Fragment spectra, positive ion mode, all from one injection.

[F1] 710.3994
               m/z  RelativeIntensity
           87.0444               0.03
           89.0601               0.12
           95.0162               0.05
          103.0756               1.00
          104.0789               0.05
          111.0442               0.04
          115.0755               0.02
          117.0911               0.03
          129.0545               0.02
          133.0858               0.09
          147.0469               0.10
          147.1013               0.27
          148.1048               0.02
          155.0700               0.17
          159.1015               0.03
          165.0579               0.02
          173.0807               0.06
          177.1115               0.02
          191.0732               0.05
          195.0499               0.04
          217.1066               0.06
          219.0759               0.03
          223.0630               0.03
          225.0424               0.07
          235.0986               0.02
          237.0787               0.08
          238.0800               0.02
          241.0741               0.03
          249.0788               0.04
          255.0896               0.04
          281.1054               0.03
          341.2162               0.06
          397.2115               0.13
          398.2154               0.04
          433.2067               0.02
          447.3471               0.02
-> C41H50F2N7O2+ fits the precursor and fragments; [M+H]+ of C41H49F2N7O2. Structure not assigned. Elutes at 364 s.
Annotated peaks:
- 173.0807: C9H9N4+
- 147.0469: C4H5F2N4+
- 111.0442: C6H7O2+
- 103.0756: C5H11O2+

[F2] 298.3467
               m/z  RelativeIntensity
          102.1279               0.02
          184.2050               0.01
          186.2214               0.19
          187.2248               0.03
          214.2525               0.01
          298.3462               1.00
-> Ion formula C20H44N+; adduct and structure open. Likely class: Organonitrogen compounds. Confidence 0.97. Elutes at 367 s.
Annotated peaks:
- 298.3462: C20H44N+ precursor
- 186.2214: C12H28N+ loss of C8H16
- 102.1279: C6H16N+ loss of C14H28

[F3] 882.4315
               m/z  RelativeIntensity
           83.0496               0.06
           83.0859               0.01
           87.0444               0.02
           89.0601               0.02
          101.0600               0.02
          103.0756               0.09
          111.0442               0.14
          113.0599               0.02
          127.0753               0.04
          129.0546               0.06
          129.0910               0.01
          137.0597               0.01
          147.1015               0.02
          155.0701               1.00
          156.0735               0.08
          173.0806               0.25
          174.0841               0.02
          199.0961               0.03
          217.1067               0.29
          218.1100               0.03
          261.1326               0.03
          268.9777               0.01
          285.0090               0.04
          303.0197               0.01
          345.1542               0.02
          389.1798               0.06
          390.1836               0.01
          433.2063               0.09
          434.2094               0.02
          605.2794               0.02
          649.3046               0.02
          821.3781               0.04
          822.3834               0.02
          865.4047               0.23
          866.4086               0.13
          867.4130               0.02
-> Ion C40H68NO20+, likely [M+NH4]+ of C40H64O20; structure open. Confidence 0.92. Elutes at 369 s.
Annotated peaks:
- 866.4086: C39H64NO20+ loss of CH4
- 865.4047: C40H65O20+ loss of NH3
- 285.0090: C7H9O12+
- 217.1067: C10H17O5+
- 173.0806: C8H13O4+
- 129.0546: C6H9O3+
- 111.0442: C6H7O2+
- 103.0756: C5H11O2+
- 83.0496: C5H7O+

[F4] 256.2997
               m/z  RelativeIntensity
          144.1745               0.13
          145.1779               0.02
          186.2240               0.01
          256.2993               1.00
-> Ion formula C17H38N+; adduct and structure open. Likely class: Organonitrogen compounds. Confidence 1.00. Elutes at 371 s.
Annotated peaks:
- 256.2993: C17H38N+ precursor
- 144.1745: C9H22N+ loss of C8H16

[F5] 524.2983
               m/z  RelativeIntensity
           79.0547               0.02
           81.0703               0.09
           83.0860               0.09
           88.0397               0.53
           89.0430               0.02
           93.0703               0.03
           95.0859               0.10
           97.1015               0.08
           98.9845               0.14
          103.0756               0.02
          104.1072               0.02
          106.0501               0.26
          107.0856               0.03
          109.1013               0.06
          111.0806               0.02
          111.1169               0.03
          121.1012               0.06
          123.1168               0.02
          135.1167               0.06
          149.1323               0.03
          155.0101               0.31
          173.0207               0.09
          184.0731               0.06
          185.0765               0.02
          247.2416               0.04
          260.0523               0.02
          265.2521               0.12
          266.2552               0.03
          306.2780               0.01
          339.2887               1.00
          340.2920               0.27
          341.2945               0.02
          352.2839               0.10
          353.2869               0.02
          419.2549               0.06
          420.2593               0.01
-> C24H46NO9P, [M+H]+: LPS 18:1 or an isomer (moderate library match). Compound class: lysophosphatidylserine. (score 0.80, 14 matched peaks). Elutes at 371 s.
Annotated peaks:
- 352.2839: C21H38NO3+ loss of C3H9O6P
- 339.2887: C21H39O3+ loss of C3H8NO6P
- 265.2521: C18H33O+
- 173.0207: C3H10O6P+
- 155.0101: C3H8O5P+
- 121.1012: C9H13+
- 109.1013: C8H13+
- 106.0501: C3H8NO3+
- 98.9845: H4O4P+
- 93.0703: C7H9+
- 88.0397: C3H6NO2+
- 81.0703: C6H9+

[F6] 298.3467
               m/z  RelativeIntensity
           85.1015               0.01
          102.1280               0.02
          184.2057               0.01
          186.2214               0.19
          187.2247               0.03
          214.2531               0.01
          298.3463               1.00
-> Ion formula C20H44N+; adduct and structure open. Likely class: Organonitrogen compounds. Confidence 0.97. Elutes at 373 s.
Annotated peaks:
- 298.3463: C20H44N+ precursor
- 186.2214: C12H28N+ loss of C8H16
- 102.1280: C6H16N+ loss of C14H28

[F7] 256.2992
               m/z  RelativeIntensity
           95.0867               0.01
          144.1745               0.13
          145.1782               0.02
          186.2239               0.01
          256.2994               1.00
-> Ion formula C17H38N+; adduct and structure open. Likely class: Organonitrogen compounds. Confidence 1.00. Elutes at 377 s.
Annotated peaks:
- 256.2994: C17H38N+ precursor
- 186.2239: C12H28N+ loss of C5H10
- 144.1745: C9H22N+ loss of C8H16

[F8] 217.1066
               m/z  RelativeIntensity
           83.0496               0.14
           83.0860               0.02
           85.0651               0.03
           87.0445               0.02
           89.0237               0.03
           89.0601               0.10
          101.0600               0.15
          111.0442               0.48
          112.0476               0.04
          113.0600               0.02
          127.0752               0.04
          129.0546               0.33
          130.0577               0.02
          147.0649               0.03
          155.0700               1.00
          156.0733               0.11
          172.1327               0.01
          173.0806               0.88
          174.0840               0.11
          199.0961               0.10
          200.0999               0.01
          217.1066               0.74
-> Ion formula C10H17O5+; adduct and structure open. Confidence 0.99. Elutes at 377 s.
Annotated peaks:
- 217.1066: C10H17O5+ precursor
- 199.0961: C10H15O4+ loss of H2O
- 173.0806: C8H13O4+ loss of C2H4O
- 129.0546: C6H9O3+ loss of C4H8O2
- 127.0752: C7H11O2+ loss of C3H6O3
- 111.0442: C6H7O2+ loss of C4H10O3
- 101.0600: C5H9O2+ loss of C5H8O3
- 89.0601: C4H9O2+ loss of C6H8O3
- 83.0496: C5H7O+ loss of C5H10O4

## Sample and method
Sample origin: Homo sapiens
Mass spectrometer: Q Exactive
Preparation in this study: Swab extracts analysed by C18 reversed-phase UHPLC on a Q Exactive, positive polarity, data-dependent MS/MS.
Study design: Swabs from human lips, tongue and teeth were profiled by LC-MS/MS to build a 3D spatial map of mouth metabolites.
Material: mouth swab
Method: C18 RP-UHPLC, Q Exactive, positive mode
Dataset: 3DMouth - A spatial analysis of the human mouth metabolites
